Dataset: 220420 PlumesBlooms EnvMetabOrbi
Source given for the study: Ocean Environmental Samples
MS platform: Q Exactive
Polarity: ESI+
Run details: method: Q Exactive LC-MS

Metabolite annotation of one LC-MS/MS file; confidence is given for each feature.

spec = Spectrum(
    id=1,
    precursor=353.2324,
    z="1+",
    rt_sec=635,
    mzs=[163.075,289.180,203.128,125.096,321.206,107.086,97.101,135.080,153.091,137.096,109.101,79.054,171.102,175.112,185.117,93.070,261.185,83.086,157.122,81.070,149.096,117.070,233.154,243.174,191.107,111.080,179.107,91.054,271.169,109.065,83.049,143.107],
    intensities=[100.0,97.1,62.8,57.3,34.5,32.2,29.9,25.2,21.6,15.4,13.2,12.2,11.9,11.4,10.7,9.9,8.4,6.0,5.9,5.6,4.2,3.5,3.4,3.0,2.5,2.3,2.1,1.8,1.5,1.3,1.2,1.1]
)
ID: The ion is C20H33O5+.
Assigned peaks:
m/z 79.054 C6H7+
m/z 81.070 C6H9+
m/z 83.086 C6H11+
m/z 93.070 C7H9+
m/z 97.101 C7H13+
m/z 107.086 C8H11+
m/z 109.101 C8H13+
m/z 125.096 C8H13O+
m/z 135.080 C9H11O+
m/z 137.096 C9H13O+
m/z 149.096 C10H13O+
m/z 153.091 C9H13O2+
m/z 157.122 C9H17O2+
m/z 163.075 C10H11O2+
m/z 171.102 C9H15O3+
m/z 175.112 C12H15O+
m/z 185.117 C10H17O3+
m/z 203.128 C10H19O4+
m/z 261.185 C17H25O2+
m/z 289.180 C18H25O3+
m/z 321.206 C19H29O4+

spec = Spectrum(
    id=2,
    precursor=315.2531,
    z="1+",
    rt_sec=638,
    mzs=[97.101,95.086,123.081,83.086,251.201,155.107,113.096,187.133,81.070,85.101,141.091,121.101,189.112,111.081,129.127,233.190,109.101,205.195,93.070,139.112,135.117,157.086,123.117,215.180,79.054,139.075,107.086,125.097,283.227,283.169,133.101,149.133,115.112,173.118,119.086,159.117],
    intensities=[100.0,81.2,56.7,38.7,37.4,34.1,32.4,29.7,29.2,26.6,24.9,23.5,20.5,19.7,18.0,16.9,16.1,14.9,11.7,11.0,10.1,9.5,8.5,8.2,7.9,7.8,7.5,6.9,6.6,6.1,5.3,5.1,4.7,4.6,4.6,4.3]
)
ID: Likely formula C18H34O4 ([M+H]+, ion C18H35O4+).
Assigned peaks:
m/z 79.054 C6H7+
m/z 81.070 C6H9+
m/z 83.086 C6H11+
m/z 85.101 C6H13+
m/z 93.070 C7H9+
m/z 95.086 C7H11+
m/z 97.101 C7H13+
m/z 107.086 C8H11+
m/z 109.101 C8H13+
m/z 111.081 C7H11O+
m/z 113.096 C7H13O+
m/z 115.112 C7H15O+
m/z 119.086 C9H11+
m/z 121.101 C9H13+
m/z 123.081 C8H11O+
m/z 123.117 C9H15+
m/z 125.097 C8H13O+
m/z 129.127 C8H17O+
m/z 133.101 C10H13+
m/z 135.117 C10H15+
m/z 139.075 C8H11O2+
m/z 139.112 C9H15O+
m/z 141.091 C8H13O2+
m/z 149.133 C11H17+
m/z 155.107 C9H15O2+
m/z 157.086 C8H13O3+
m/z 159.117 C12H15+
m/z 173.118 C9H17O3+
m/z 187.133 C10H19O3+
m/z 189.112 C9H17O4+
m/z 205.195 C15H25+
m/z 215.180 C16H23+
m/z 233.190 C16H25O+
m/z 251.201 C16H27O2+
m/z 283.227 C17H31O3+

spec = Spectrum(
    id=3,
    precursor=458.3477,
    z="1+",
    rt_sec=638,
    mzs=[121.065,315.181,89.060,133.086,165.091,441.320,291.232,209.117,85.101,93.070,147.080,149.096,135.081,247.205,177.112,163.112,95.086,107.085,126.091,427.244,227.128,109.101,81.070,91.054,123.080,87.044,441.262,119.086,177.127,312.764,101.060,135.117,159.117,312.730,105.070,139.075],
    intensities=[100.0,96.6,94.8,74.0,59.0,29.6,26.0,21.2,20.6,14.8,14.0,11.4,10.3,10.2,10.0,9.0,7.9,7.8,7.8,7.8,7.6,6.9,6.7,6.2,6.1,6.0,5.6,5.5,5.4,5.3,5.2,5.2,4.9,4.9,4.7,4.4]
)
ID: The ion is C25H48NO6+.
Assigned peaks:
m/z 81.070 C6H9+
m/z 85.101 C6H13+
m/z 87.044 C4H7O2+
m/z 91.054 C7H7+
m/z 93.070 C7H9+
m/z 95.086 C7H11+
m/z 101.060 C5H9O2+
m/z 105.070 C8H9+
m/z 107.085 C8H11+
m/z 109.101 C8H13+
m/z 119.086 C9H11+
m/z 121.065 C8H9O+
m/z 123.080 C8H11O+
m/z 135.081 C9H11O+
m/z 135.117 C10H15+
m/z 139.075 C8H11O2+
m/z 147.080 C10H11O+
m/z 149.096 C10H13O+
m/z 159.117 C12H15+
m/z 163.112 C11H15O+
m/z 165.091 C10H13O2+
m/z 177.127 C12H17O+
m/z 209.117 C12H17O3+
m/z 227.128 C12H19O4+
m/z 247.205 C17H27O+
m/z 315.181 C16H27O6+
m/z 441.320 C25H45O6+

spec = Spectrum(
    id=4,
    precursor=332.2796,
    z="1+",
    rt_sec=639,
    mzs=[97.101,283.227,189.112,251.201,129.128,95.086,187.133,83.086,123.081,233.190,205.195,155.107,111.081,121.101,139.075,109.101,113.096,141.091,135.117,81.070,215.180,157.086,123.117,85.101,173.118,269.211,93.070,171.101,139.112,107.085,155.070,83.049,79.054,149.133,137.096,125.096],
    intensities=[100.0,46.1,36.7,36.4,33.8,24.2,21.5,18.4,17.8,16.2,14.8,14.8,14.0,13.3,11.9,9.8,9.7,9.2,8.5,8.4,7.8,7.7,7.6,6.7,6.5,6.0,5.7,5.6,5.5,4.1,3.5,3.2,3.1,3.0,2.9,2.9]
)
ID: Likely formula C18H34O4 ([M+NH4]+, ion C18H38NO4+).
Assigned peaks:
m/z 81.070 C6H9+
m/z 83.086 C6H11+
m/z 85.101 C6H13+
m/z 93.070 C7H9+
m/z 95.086 C7H11+
m/z 97.101 C7H13+
m/z 107.085 C8H11+
m/z 109.101 C8H13+
m/z 111.081 C7H11O+
m/z 113.096 C7H13O+
m/z 121.101 C9H13+
m/z 123.081 C8H11O+
m/z 123.117 C9H15+
m/z 129.128 C8H17O+
m/z 135.117 C10H15+
m/z 139.075 C8H11O2+
m/z 139.112 C9H15O+
m/z 141.091 C8H13O2+
m/z 155.107 C9H15O2+
m/z 157.086 C8H13O3+
m/z 171.101 C9H15O3+
m/z 173.118 C9H17O3+
m/z 187.133 C10H19O3+
m/z 189.112 C9H17O4+
m/z 205.195 C15H25+
m/z 215.180 C16H23+
m/z 233.190 C16H25O+
m/z 251.201 C16H27O2+
m/z 269.211 C16H29O3+
m/z 283.227 C17H31O3+

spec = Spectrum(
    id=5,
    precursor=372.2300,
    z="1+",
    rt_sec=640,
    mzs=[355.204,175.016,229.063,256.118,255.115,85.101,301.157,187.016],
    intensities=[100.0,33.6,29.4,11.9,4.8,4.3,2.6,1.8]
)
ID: The ion is C19H35NO4P+. This ion alone may not settle the call.
Assigned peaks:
m/z 85.101 C6H13+
m/z 175.016 C6H8O4P+
m/z 229.063 C10H14O4P+
m/z 255.115 C13H20O3P+
m/z 355.204 C19H32O4P+

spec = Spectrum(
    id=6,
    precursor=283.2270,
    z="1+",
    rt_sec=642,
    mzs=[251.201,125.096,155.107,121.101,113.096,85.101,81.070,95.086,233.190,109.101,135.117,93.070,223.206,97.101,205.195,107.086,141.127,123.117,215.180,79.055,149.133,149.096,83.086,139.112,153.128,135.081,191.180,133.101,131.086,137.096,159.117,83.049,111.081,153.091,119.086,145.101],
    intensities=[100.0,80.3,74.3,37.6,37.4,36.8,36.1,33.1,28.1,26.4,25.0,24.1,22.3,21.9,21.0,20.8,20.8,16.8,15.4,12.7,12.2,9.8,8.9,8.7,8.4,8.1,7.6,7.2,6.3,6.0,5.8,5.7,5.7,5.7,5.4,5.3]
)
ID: The ion is C17H31O3+. Class: Fatty Acyls. Possibly an in-source product of 4.
Assigned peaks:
m/z 79.055 C6H7+
m/z 81.070 C6H9+
m/z 83.049 C5H7O+
m/z 83.086 C6H11+
m/z 85.101 C6H13+
m/z 93.070 C7H9+
m/z 95.086 C7H11+
m/z 97.101 C7H13+
m/z 107.086 C8H11+
m/z 109.101 C8H13+
m/z 111.081 C7H11O+
m/z 113.096 C7H13O+
m/z 119.086 C9H11+
m/z 121.101 C9H13+
m/z 123.117 C9H15+
m/z 125.096 C8H13O+
m/z 131.086 C10H11+
m/z 133.101 C10H13+
m/z 135.081 C9H11O+
m/z 135.117 C10H15+
m/z 137.096 C9H13O+
m/z 139.112 C9H15O+
m/z 141.127 C9H17O+
m/z 145.101 C11H13+
m/z 149.096 C10H13O+
m/z 149.133 C11H17+
m/z 153.091 C9H13O2+
m/z 153.128 C10H17O+
m/z 155.107 C9H15O2+
m/z 191.180 C14H23+
m/z 205.195 C15H25+
m/z 215.180 C16H23+
m/z 223.206 C15H27O+
m/z 233.190 C16H25O+
m/z 251.201 C16H27O2+

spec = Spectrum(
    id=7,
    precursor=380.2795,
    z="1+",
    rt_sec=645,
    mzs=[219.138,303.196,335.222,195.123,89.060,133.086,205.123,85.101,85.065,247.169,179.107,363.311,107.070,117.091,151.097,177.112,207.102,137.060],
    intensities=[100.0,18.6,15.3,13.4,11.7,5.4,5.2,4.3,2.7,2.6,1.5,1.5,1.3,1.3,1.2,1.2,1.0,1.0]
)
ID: The ion is C22H38NO4+.
Assigned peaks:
m/z 85.101 C6H13+
m/z 205.123 C13H17O2+
m/z 219.138 C14H19O2+
m/z 303.196 C19H27O3+
m/z 335.222 C20H31O4+

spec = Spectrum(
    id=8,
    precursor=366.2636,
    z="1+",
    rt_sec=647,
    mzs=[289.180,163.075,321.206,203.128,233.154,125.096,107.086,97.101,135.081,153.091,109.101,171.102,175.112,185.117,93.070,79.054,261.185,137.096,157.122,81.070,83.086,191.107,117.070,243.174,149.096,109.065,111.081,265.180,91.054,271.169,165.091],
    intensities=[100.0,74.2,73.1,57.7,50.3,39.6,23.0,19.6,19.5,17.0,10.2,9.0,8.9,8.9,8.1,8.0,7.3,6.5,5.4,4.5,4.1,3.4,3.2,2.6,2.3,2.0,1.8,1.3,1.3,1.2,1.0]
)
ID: The ion is C21H36NO4+.
Assigned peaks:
m/z 79.054 C6H7+
m/z 81.070 C6H9+
m/z 83.086 C6H11+
m/z 93.070 C7H9+
m/z 97.101 C7H13+
m/z 107.086 C8H11+
m/z 109.101 C8H13+
m/z 125.096 C8H13O+
m/z 135.081 C9H11O+
m/z 137.096 C9H13O+
m/z 153.091 C9H13O2+
m/z 157.122 C9H17O2+
m/z 163.075 C10H11O2+
m/z 171.102 C9H15O3+
m/z 175.112 C12H15O+
m/z 185.117 C10H17O3+
m/z 203.128 C10H19O4+
m/z 233.154 C15H21O2+
m/z 261.185 C17H25O2+
m/z 289.180 C18H25O3+
m/z 321.206 C19H29O4+

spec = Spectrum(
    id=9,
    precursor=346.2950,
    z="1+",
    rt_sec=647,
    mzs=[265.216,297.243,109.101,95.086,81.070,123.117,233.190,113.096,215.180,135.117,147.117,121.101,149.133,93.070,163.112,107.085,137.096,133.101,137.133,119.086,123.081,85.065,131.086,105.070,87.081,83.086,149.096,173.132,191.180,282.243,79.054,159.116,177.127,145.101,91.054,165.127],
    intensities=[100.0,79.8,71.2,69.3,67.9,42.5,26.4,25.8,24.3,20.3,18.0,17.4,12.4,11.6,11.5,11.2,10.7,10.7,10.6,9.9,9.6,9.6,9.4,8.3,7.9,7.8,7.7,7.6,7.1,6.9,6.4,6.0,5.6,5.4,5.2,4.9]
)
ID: Likely formula C19H36O4 ([M+NH4]+, ion C19H40NO4+).
Assigned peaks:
m/z 79.054 C6H7+
m/z 81.070 C6H9+
m/z 83.086 C6H11+
m/z 85.065 C5H9O+
m/z 87.081 C5H11O+
m/z 91.054 C7H7+
m/z 93.070 C7H9+
m/z 95.086 C7H11+
m/z 105.070 C8H9+
m/z 107.085 C8H11+
m/z 109.101 C8H13+
m/z 113.096 C7H13O+
m/z 119.086 C9H11+
m/z 121.101 C9H13+
m/z 123.081 C8H11O+
m/z 123.117 C9H15+
m/z 131.086 C10H11+
m/z 133.101 C10H13+
m/z 135.117 C10H15+
m/z 137.096 C9H13O+
m/z 137.133 C10H17+
m/z 145.101 C11H13+
m/z 147.117 C11H15+
m/z 149.096 C10H13O+
m/z 149.133 C11H17+
m/z 159.116 C12H15+
m/z 163.112 C11H15O+
m/z 165.127 C11H17O+
m/z 173.132 C13H17+
m/z 177.127 C12H17O+
m/z 215.180 C16H23+
m/z 233.190 C16H25O+
m/z 265.216 C17H29O2+
m/z 282.243 C17H32NO2+
m/z 297.243 C18H33O3+

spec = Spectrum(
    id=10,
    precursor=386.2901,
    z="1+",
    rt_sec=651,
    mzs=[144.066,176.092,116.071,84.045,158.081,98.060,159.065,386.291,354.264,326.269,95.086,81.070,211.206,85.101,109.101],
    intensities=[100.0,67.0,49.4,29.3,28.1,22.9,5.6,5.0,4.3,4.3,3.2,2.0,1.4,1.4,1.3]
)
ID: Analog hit: aminoadipic-acid-C14:0 | CCCCCCCCCCCCCC(=O)NC(CCCC(=O)O)C(=O)O | [M+H]+ | delta +14.0157 | +CH2. Likely C21H39NO5, observed as [M+H]+. Reads as one more CH2 (methylated form or homolog).
Assigned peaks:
m/z 81.070 C6H9+
m/z 84.045 C4H6NO+
m/z 85.101 C6H13+
m/z 95.086 C7H11+
m/z 98.060 C5H8NO+
m/z 109.101 C8H13+
m/z 116.071 C5H10NO2+
m/z 144.066 C6H10NO3+
m/z 158.081 C7H12NO3+
m/z 159.065 C7H11O4+
m/z 176.092 C7H14NO4+
m/z 211.206 C14H27O+
m/z 326.269 C19H36NO3+
m/z 354.264 C20H36NO4+
m/z 386.291 C21H40NO5+ precursor

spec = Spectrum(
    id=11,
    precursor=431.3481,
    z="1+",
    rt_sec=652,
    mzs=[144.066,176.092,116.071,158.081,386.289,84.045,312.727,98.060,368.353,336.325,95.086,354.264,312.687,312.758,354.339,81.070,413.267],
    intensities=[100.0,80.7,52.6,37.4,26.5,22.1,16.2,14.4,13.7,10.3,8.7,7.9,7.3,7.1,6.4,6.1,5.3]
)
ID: Likely formula C23H43NO5 ([M+NH4]+, ion C23H47N2O5+).
Assigned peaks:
m/z 81.070 C6H9+
m/z 84.045 C4H6NO+
m/z 95.086 C7H11+
m/z 98.060 C5H8NO+
m/z 116.071 C5H10NO2+
m/z 144.066 C6H10NO3+
m/z 158.081 C7H12NO3+
m/z 176.092 C7H14NO4+
m/z 336.325 C22H42NO+
m/z 354.264 C20H36NO4+
m/z 386.289 C21H40NO5+

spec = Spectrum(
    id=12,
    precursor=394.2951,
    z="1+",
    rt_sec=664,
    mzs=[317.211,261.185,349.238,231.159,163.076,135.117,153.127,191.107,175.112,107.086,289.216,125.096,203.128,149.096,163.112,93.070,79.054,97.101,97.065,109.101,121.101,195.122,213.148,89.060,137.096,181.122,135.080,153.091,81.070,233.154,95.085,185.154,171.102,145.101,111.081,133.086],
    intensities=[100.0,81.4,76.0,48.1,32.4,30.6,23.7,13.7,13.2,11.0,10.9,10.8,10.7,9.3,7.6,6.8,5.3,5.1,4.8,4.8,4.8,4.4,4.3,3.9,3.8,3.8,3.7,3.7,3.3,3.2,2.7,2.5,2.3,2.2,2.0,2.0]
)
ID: The ion is C23H40NO4+.
Assigned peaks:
m/z 79.054 C6H7+
m/z 93.070 C7H9+
m/z 97.065 C6H9O+
m/z 97.101 C7H13+
m/z 107.086 C8H11+
m/z 109.101 C8H13+
m/z 121.101 C9H13+
m/z 125.096 C8H13O+
m/z 135.117 C10H15+
m/z 149.096 C10H13O+
m/z 153.127 C10H17O+
m/z 163.076 C10H11O2+
m/z 163.112 C11H15O+
m/z 175.112 C12H15O+
m/z 191.107 C12H15O2+
m/z 203.128 C10H19O4+
m/z 213.148 C12H21O3+
m/z 231.159 C12H23O4+
m/z 261.185 C17H25O2+
m/z 289.216 C19H29O2+
m/z 317.211 C20H29O3+
m/z 349.238 C21H33O4+

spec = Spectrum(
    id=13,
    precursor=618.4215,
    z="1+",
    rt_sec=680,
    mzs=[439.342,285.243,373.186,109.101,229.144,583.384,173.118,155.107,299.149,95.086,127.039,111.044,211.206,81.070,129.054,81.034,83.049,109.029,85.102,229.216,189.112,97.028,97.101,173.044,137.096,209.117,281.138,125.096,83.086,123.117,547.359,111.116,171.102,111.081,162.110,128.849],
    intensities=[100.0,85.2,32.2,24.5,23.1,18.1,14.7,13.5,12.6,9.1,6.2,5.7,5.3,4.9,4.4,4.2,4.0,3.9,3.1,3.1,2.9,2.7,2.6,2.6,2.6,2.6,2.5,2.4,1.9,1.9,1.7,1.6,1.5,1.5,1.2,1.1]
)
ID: Likely formula C32H56O10 ([M+NH4]+, ion C32H60NO10+).
Assigned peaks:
m/z 81.034 C5H5O+
m/z 81.070 C6H9+
m/z 95.086 C7H11+
m/z 109.101 C8H13+
m/z 111.044 C6H7O2+
m/z 127.039 C6H7O3+
m/z 129.054 C6H9O3+
m/z 155.107 C9H15O2+
m/z 173.118 C9H17O3+
m/z 211.206 C14H27O+
m/z 229.144 C12H21O4+
m/z 285.243 C17H33O3+
m/z 299.149 C15H23O6+
m/z 373.186 C18H29O8+
m/z 439.342 C26H47O5+
m/z 583.384 C32H55O9+
